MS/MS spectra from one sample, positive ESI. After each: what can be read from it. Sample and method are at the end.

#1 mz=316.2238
86.0967 73 C5H12N+
132.1021 5 C6H14NO2+
157.1339 100 C8H17N2O+
185.1288 29 C9H17N2O2+
226.0780 3
-> Likely formula C15H29N3O4 ([M+H]+, ion C15H30N3O4+). Elutes at 3.4 min.
Structure candidates for C15H29N3O4 [M+H]+, most likely first: Ala-Ile-Ile, CCC(C)C(NC(=O)C(NC(=O)C(C)N)C(C)CC)C(=O)O 8%; Ala-Ile-Leu, CCC(C)C(NC(=O)C(C)N)C(=O)NC(CC(C)C)C(=O)O 6%; Ala-Leu-Ile, CCC(C)C(NC(=O)C(CC(C)C)NC(=O)C(C)N)C(=O)O 5%; Ala-Leu-Leu, CC(C)CC(NC(=O)C(CC(C)C)NC(=O)C(C)N)C(=O)O 3%; something else 78%

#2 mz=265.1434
72.0812 30
95.0492 32 C6H7O+
105.0701 26 C8H9+
109.0652 25 C7H9O+
113.0600 24 C6H9O2+
119.0863 33 C9H11+
135.0806 57 C9H11O+
159.0808 28 C11H11O+
159.1172 27 C12H15+
161.0963 35 C11H13O+
165.0916 38 C10H13O2+
175.0758 71 C11H11O2+ loss of C4H10O2
175.1127 38 C12H15O+ loss of C3H6O3
177.0550 100 C10H9O3+ loss of C5H12O
187.1116 47 C13H15O+ loss of C2H6O3
201.1275 38 C14H17O+ loss of CH2O2 + H2O
203.1067 59 C13H15O2+ loss of C2H6O2
211.1125 24 C15H15O+ loss of 3 H2O
217.1230 26 C14H17O2+ loss of CH4O2
229.1225 35 C15H17O2+ loss of 2 H2O
247.1337 74 C15H19O3+ loss of H2O
265.1433 95 C15H21O4+ (precursor)
-> Precursor ion composition C15H21O4+; no structure assigned. Elutes at 3.1 min.

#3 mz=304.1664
55.0548 5 C4H7+
72.0812 100 C4H10N+
86.0966 2 C5H12N+
98.0602 3
116.0709 8 C5H10NO2+
120.0808 2 C8H10N+
123.0445 3
127.0869 6 C6H11N2O+
130.0654 15 C9H8N+
132.0809 24 C9H10N+
144.0811 35 C10H10N+
146.0603 6 C9H8NO+
159.0919 87 C10H11N2+
165.0548 3
170.0602 17 C11H8NO+
188.0709 93 C11H10NO2+
196.1329 3
205.0975 84 C11H13N2O2+ loss of C5H9NO
258.1604 4 C15H20N3O+ loss of CH2O2
259.1449 4
287.1396 56 C16H19N2O3+ loss of NH3
304.1667 33 C16H22N3O3+ (precursor)
-> C16H21N3O3, [M+H]+: Val-trp or an isomer (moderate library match). CC(C)C(N)C(=O)NC(Cc1c[nH]c2ccccc12)C(=O)O. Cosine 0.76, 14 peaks. Elutes at 3.0 min.

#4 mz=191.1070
91.0544 4
93.0699 3
105.0700 5 C8H9+ loss of C4H6O2
105.9633 5
107.0861 3
116.9665 7
117.0699 5 C9H9+ loss of C3H6O2
119.0858 2
131.0493 4 C9H7O+ loss of C3H8O
131.0858 100 C10H11+ loss of C2H4O2
139.9826 12
145.0651 12 C10H9O+ loss of C2H6O
145.1014 41 C11H13+ loss of CH2O2
147.0806 3
149.0961 6 C10H13O+ loss of C2H2O
163.1120 5 C11H15O+ loss of CO
167.9772 24
173.0966 6 C12H13O+ loss of H2O
191.1068 43 C12H15O2+ (precursor)
-> Composition C12H15O2+; not identified further. Elutes at 3.6 min.

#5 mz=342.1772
70.0656 8
71.0861 3
85.0286 7 C4H5O2+
86.0967 66
99.0806 19 C6H11O+
109.0650 7 C7H9O+
116.0708 52
117.0912 100 C6H13O2+
127.0756 43 C7H11O2+
163.0968 14 C7H15O4+
199.1807 37
227.1758 15
229.1556 3
-> Composition C13H28NO9+; not identified further. Elutes at 3.0 min.

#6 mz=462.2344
85.0287 3
135.0805 9 C9H11O+
137.0965 3
157.1014 3
159.0811 3
159.1173 4
161.0964 5 C11H13O+
165.0913 5 C10H13O2+
173.1332 3
175.0757 10 C11H11O2+
175.1118 5 C12H15O+
187.1120 7 C13H15O+
189.0913 3
193.0862 4
199.1115 3
201.1278 6 C14H17O+
203.1070 11 C13H15O2+
211.1120 5 C15H15O+
217.1227 7 C14H17O2+
229.1226 8 C15H17O2+
247.1334 30 C15H19O3+
265.1440 100 C15H21O4+
-> Likely formula C21H32O10 ([M+NH4]+, ion C21H36NO10+). Likely class: Prenol lipids. Elutes at 3.1 min.
Structure candidates for C21H32O10 [M+NH4]+, most likely first: dihydrophaseic acid 4-O-glucoside, CC(C=CC1(O)C2(C)COC1(C)CC(OC1OC(CO)C(O)C(O)C1O)C2)=CC(=O)O 20%; CC1C2(OC3OC(CO)C(O)C(O)C3O)CC34CC(=O)OC3(CC(O)C4C)C1(C)CO2 5%; something else 75%

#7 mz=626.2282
57.0341 10 C3H5O+
61.0290 6 C2H5O2+
69.0339 18 C4H5O+
73.0289 29 C3H5O2+
81.0337 3
85.0287 100 C4H5O2+
87.0442 3
91.0390 6 C3H7O3+
97.0286 62 C5H5O2+
99.0441 5 C5H7O2+
109.0286 7 C6H5O2+
115.0392 29 C5H7O3+
121.0285 4
127.0391 41 C6H7O3+
133.0497 7 C5H9O4+
145.0497 76 C6H9O4+
153.0552 16 C8H9O3+
163.0602 15 C6H11O5+
241.0714 4
259.0816 3
295.1028 7 C11H19O9+
325.1133 6 C12H21O10+
-> Likely formula C25H36O17 ([M+NH4]+, ion C25H40NO17+). Elutes at 3.7 min.

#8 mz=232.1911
55.0549 2
67.0547 3
69.0704 4 C5H9+
70.0655 2
81.0702 8 C6H9+
83.0859 6 C6H11+
95.0856 12 C7H11+
97.1014 3
105.0702 3
112.1121 2
119.0857 3
133.1010 2
137.1329 3
161.1329 11 C12H17+ loss of H9NO3
163.0393 3
178.1584 3
179.1434 3
196.1698 27 C12H22NO+ loss of 2 H2O
214.1805 100 C12H24NO2+ loss of H2O
232.1912 76 C12H26NO3+ (precursor)
-> Likely formula C12H25NO3 ([M+H]+, ion C12H26NO3+). Elutes at 3.4 min.

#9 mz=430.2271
61.0289 5 C2H5O2+
69.0339 9 C4H5O+
73.0288 2
81.0338 3
85.0287 100 C4H5O2+
86.0967 15
91.0391 8 C3H7O3+
97.0286 22 C5H5O2+
99.0442 4
109.0286 8 C6H5O2+
120.0811 3
127.0392 40 C6H7O3+
141.0662 2
143.1182 2
145.0498 72 C6H9O4+
163.0605 20 C6H11O5+
169.0612 4
186.0878 11
221.1293 7
245.1870 3
251.1488 3
299.1723 2
-> Likely formula C17H32O11 ([M+NH4]+, ion C17H36NO11+). Likely class: Fatty Acyls. Elutes at 3.8 min.
Structure candidates for C17H32O11 [M+NH4]+, most likely first: CCCCCOC1OC(CO)C(OC2OC(CO)C(O)C(O)C2O)C(O)C1O 6%; CCCC(C)OC1OC(COC2OC(CO)C(O)C(O)C2O)C(O)C(O)C1O 4%; Isopentyl gentiobioside, CC(C)CCOC1OC(COC2OC(CO)C(O)C(O)C2O)C(O)C(O)C1O 3%; something else 87%

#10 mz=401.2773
55.0547 2
70.0657 3
72.0812 39 C4H10N+
86.0966 100 C5H12N+
175.1080 25 C7H15N2O3+
185.1648 16 C10H21N2O+
189.1231 13 C8H17N2O3+
199.1807 48 C11H23N2O+
213.1606 15 C11H21N2O2+
222.0770 3
227.1760 31 C12H23N2O2+
288.1915 2
326.2428 4
401.2788 4 C19H37N4O5+ (precursor)
-> Likely formula C19H36N4O5 ([M+H]+, ion C19H37N4O5+). Likely class: Polypeptides. Elutes at 3.7 min.

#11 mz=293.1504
84.0810 5 C5H10N+
119.0492 2
130.0866 4
147.0443 100 C9H7O2+
147.1129 10 C6H15N2O2+
230.1179 5 C14H16NO2+ loss of CH5NO2
293.1503 12 C15H21N2O4+ (precursor)
-> Likely formula C15H20N2O4 ([M+H]+, ion C15H21N2O4+). Likely class: Cinnamic acids and derivatives. Elutes at 2.9 min.
Structure candidates for C15H20N2O4 [M+H]+, most likely first: NC(CCCCNC(=O)C=Cc1ccc(O)cc1)C(=O)O (in silico) 25%; something else 75%

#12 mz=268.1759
57.0340 2
61.0289 6 C2H5O2+
69.0340 8 C4H5O+
73.0288 3
81.0338 3
85.0287 100 C4H5O2+
87.0442 2
91.0391 9 C3H7O3+
97.0286 19 C5H5O2+
99.0442 4
109.0285 7 C6H5O2+
127.0392 36 C6H7O3+
136.0621 20
145.0498 50 C6H9O4+
163.0604 9
-> Likely formula C11H22O6 ([M+NH4]+, ion C11H26NO6+). Elutes at 3.5 min.
Structure candidates for C11H22O6 [M+NH4]+, most likely first: pentyl glucoside, CCCCCOC1OC(CO)C(O)C(O)C1O 29%; 2-(hydroxymethyl)-6-(3-methylbutoxy)oxane-3,4,5-triol, CC(C)CCOC1OC(CO)C(O)C(O)C1O 14%; 2-Methylbutyl beta-glucopyranoside, CCC(C)COC1OC(CO)C(O)C(O)C1O 7%; 2-pentanol-2-O-beta-d-glucopyranoside, CCCC(C)OC1OC(CO)C(O)C(O)C1O 4%; something else 46%

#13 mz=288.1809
70.0656 5 C4H8N+
85.0287 2
86.0603 14 C4H8NO+
87.0443 14 C4H7O2+
91.0544 8 C7H7+
93.0701 3 C7H9+
97.0287 3 C5H5O2+
98.0602 52 C5H8NO+
121.1014 7 C9H13+
126.0551 21 C6H8NO2+
131.0856 3 C10H11+
139.1128 3 C9H15O+
142.0865 2 C7H12NO2+
149.0963 15 C10H13O+
154.0868 3 C8H12NO2+
166.1228 5 C10H16NO+
184.1337 11 C10H18NO2+
206.1544 5 C13H20NO+ loss of CH6O4
224.1651 8 C13H22NO2+ loss of CH2O2 + H2O
234.1494 7 C14H20NO2+ loss of 3 H2O
252.1599 60 C14H22NO3+ loss of 2 H2O
288.1811 100 C14H26NO5+ (precursor)
-> Composition C14H26NO5+; not identified further. Elutes at 3.3 min.

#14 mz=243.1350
84.0447 65 C4H6NO+
86.0967 100 C5H12N+
90.9478 2
105.0698 5
129.0658 9 C5H9N2O2+
132.1021 79 C6H14NO2+
141.0659 8
145.9664 5
149.9611 3
161.0968 2
161.9612 4
179.1068 3
191.9719 3
197.1288 75 C10H17N2O2+ loss of CH2O2
219.9668 4
225.1241 3 C11H17N2O3+ loss of H2O
243.1348 21 C11H19N2O4+ (precursor)
-> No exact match. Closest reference: Pyroglutamylvaline, CC(C)C(NC(=O)C1CCC(=O)N1)C(=O)O ([M+H]+ 229.1183), shifted by +14.0157 (+CH2). Likely C11H18N2O4, observed as [M+H]+. Probably one more CH2 (methylated form or homolog); the site is not known. The link is tentative. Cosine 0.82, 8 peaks. Elutes at 3.9 min.

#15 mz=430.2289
57.0342 2
61.0290 5 C2H5O2+
69.0340 7 C4H5O+
73.0289 2
81.0338 2
85.0287 100 C4H5O2+
91.0392 7 C3H7O3+
97.0286 22 C5H5O2+
99.0443 4 C5H7O2+
109.0287 8 C6H5O2+
127.0392 39 C6H7O3+
145.0498 75 C6H9O4+
163.0604 21 C6H11O5+
251.1495 3
-> Likely formula C17H32O11 ([M+NH4]+, ion C17H36NO11+). Likely class: Fatty Acyls. Elutes at 3.4 min.
Structure candidates for C17H32O11 [M+NH4]+, most likely first: CCCCCOC1OC(CO)C(OC2OC(CO)C(O)C(O)C2O)C(O)C1O 7%; CCCC(C)OC1OC(COC2OC(CO)C(O)C(O)C2O)C(O)C(O)C1O 4%; Isopentyl gentiobioside, CC(C)CCOC1OC(COC2OC(CO)C(O)C(O)C2O)C(O)C(O)C1O 3%; something else 86%

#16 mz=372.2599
70.0657 12
85.0287 5 C4H5O2+
86.0969 5
89.0599 100 C4H9O2+
105.0184 8 C3H5O4+
107.9513 4
116.0705 4
127.0386 6 C6H7O3+
133.0862 89 C6H13O3+
154.8337 4
163.0393 4
177.1122 18 C8H17O4+
201.0879 4
221.1405 5
239.1508 6
283.1749 7 C12H27O7+ loss of C4H11NO
327.2022 86 C14H31O8+ loss of C2H7N
372.2593 17 C16H38NO8+ (precursor)
-> Likely formula C16H34O8 ([M+NH4]+, ion C16H38NO8+). Likely class: Organooxygen compounds. Elutes at 3.6 min.
Structure candidates for C16H34O8 [M+NH4]+, most likely first: CCOCCOCCOCCOCCOCCOCCOCCO 20%; something else 80%

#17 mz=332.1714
61.0290 7 C2H5O2+
69.0340 8 C4H5O+
85.0287 100 C4H5O2+
86.0967 28
91.0392 8 C3H7O3+
97.0287 26 C5H5O2+
107.0494 57 C7H7O+
109.0286 9 C6H5O2+
127.0391 33 C6H7O3+
135.0806 38 C9H11O+
145.0499 48 C6H9O4+
153.0918 7 C9H13O2+
163.0604 8 C6H11O5+
173.0598 7 C11H9O2+
173.1288 86
183.0805 6 C13H11O+
201.0920 13 C13H13O2+
201.1238 22
219.1019 30 C13H15O3+
243.1024 9 C15H15O3+ loss of H11NO4
251.1473 14
261.1122 18 C15H17O4+ loss of H9NO3
-> Composition C15H26NO7+; not identified further. Elutes at 3.6 min.

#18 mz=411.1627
69.0340 1
70.0653 1
85.0286 3 C4H5O2+
86.0966 2
87.0078 2 C3H3O3+
97.0286 1 C5H5O2+
105.0182 2 C3H5O4+
127.0394 4 C6H7O3+
136.0757 2
137.0786 1
150.0254 1
176.0071 1
203.0529 36 C6H12NaO6+
231.0995 19 C12H16NaO3+
249.1092 3 C12H18NaO4+
251.1032 3
252.1064 6
357.1818 2
411.1638 100 C18H28NaO9+ (precursor)
-> Likely formula C18H28O9 ([M+Na]+, ion C18H28NaO9+). Elutes at 3.7 min.
Structure candidates for C18H28O9 [M+Na]+, most likely first: beta-Glucopyranosyl-11-hydroxyjasmonic acid, CC(C=CCC1C(=O)CCC1CC(=O)O)OC1OC(CO)C(O)C(O)C1O 10%; CC=CC(CC1C(=O)CCC1CC(=O)O)OC1OC(CO)C(O)C(O)C1O 8%; something else 82%

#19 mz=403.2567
69.0703 2
72.0814 3
74.0608 3
86.0967 100 C5H12N+
113.0713 2
131.0817 5 C5H11N2O2+
141.0661 6 C6H9N2O2+
159.0773 4 C6H11N2O3+
187.1452 2
226.1565 3
245.1868 13 C12H25N2O3+
254.1505 20 C12H20N3O3+
385.2468 2
-> Likely formula C18H34N4O6 ([M+H]+, ion C18H35N4O6+). Likely class: Polypeptides. Elutes at 3.6 min.

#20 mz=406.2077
71.0496 3
79.0545 2 C6H7+
93.0701 2 C7H9+
105.0701 2 C8H9+
107.0857 4 C8H11+
121.0651 7 C8H9O+
121.1014 3 C9H13+
131.0858 43 C10H11+
145.1014 9 C11H13+
149.0964 16 C10H13O+
153.0548 2
163.1121 8 C11H15O+
165.0916 2 C10H13O2+
191.1069 25 C12H15O2+
209.1175 100 C12H17O3+
-> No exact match. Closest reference: a known compound, CC1=C(COC2OC(CO)C(O)C(O)C2O)C(C(CO)C(=O)O)CC1 ([M+NH4]+ 380.1915), shifted by +26.0157 (+C2H2). Likely C18H28O9, observed as [M+NH4]+. The link is tentative. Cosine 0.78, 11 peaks. Elutes at 3.4 min.

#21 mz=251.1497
57.0341 2
61.0290 7 C2H5O2+
69.0339 10 C4H5O+
73.0289 5 C3H5O2+
81.0340 3
85.0286 100 C4H5O2+
87.0445 3
91.0392 11 C3H7O3+
97.0284 20 C5H5O2+
99.0444 6 C5H7O2+
109.0286 8 C6H5O2+
127.0392 30 C6H7O3+
145.0497 30
163.0615 5
170.9661 3
198.0309 2
231.8184 2
-> Likely formula C11H22O6 ([M+H]+, ion C11H23O6+). Elutes at 3.7 min.

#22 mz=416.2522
69.0703 3
86.0967 100 C5H12N+
87.0556 3
110.0713 6 C5H8N3+
133.0610 2
141.1022 3
155.1184 2
166.0869 2
183.1130 9 C9H15N2O2+
189.1239 9 C8H17N2O3+
200.1395 20 C9H18N3O2+
211.1084 10 C10H15N2O3+
223.1571 3
228.1347 56 C10H18N3O3+
246.1451 3
286.1413 2
296.1970 5 C15H26N3O3+
303.1690 3
341.2200 4
416.2489 4 C18H34N5O6+ (precursor)
-> Likely formula C18H33N5O6 ([M+H]+, ion C18H34N5O6+). Likely class: Polypeptides. Elutes at 3.0 min.

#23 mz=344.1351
85.0287 16 C4H5O2+
86.0966 2
89.0600 9 C4H9O2+
97.0287 3
116.0707 2
123.0443 2
127.0394 4
133.0861 7 C6H13O3+
145.0499 5 C6H9O4+
147.0443 100 C9H7O2+
163.0394 2
165.0550 81 C9H9O3+
180.0864 2
327.2021 3
-> Likely formula C15H18O8 ([M+NH4]+, ion C15H22NO8+). Likely class: Organooxygen compounds. Elutes at 3.4 min.
Structure candidates for C15H18O8 [M+NH4]+, most likely first: O=C(O)C=Cc1ccc(OC2OC(CO)C(O)C(O)C2O)cc1 30%; Coumaroyl Hexoside, O=C(C=Cc1ccc(O)cc1)OC1OC(CO)C(O)C(O)C1O 8%; O=C(O)C=Cc1ccccc1OC1OC(CO)C(O)C(O)C1O 5%; something else 57%

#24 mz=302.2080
69.0704 3
70.0656 5 C4H8N+
75.0556 3
86.0967 100 C5H12N+
114.0553 3
116.0705 5 C5H10NO2+
130.0654 2
132.0812 5 C9H10N+
132.1021 23 C6H14NO2+
143.1182 100 C7H15N2O+
144.0810 4
159.0919 21 C10H11N2+
170.0603 6
171.1131 29 C8H15N2O2+
189.1238 5 C8H17N2O3+
258.1474 2
285.1239 13
-> Likely formula C14H27N3O4 ([M+H]+, ion C14H28N3O4+). Elutes at 3.7 min.
Structure candidates for C14H27N3O4 [M+H]+, most likely first: CC(C)CC(N)C(=O)NCC(=O)NC(CC(C)C)C(=O)O 13%; Leu-Gly-Ile, CCC(C)C(NC(=O)CNC(=O)C(N)CC(C)C)C(=O)O 8%; Ile-Gly-Leu, CCC(C)C(N)C(=O)NCC(=O)NC(CC(C)C)C(=O)O 7%; Ile-Gly-Ile, CCC(C)C(N)C(=O)NCC(=O)NC(C(=O)O)C(C)CC 5%; something else 67%

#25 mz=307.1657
70.0659 2
84.0811 7 C5H10N+
98.0970 4 C6H12N+
119.0497 3
120.0812 4 C8H10N+
130.0869 11 C6H12NO2+
147.0443 100 C9H7O2+
161.1288 58 C7H17N2O2+
204.0453 2
261.1616 3
307.1659 19 C16H23N2O4+ (precursor)
-> Likely formula C16H22N2O4 ([M+H]+, ion C16H23N2O4+). Elutes at 3.9 min.

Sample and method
Instrument: Q Exactive
Material: Tomato
Extract: methanol-water 1:1
Method: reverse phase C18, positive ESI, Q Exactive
Project: Burger ingredients common human diet
Repository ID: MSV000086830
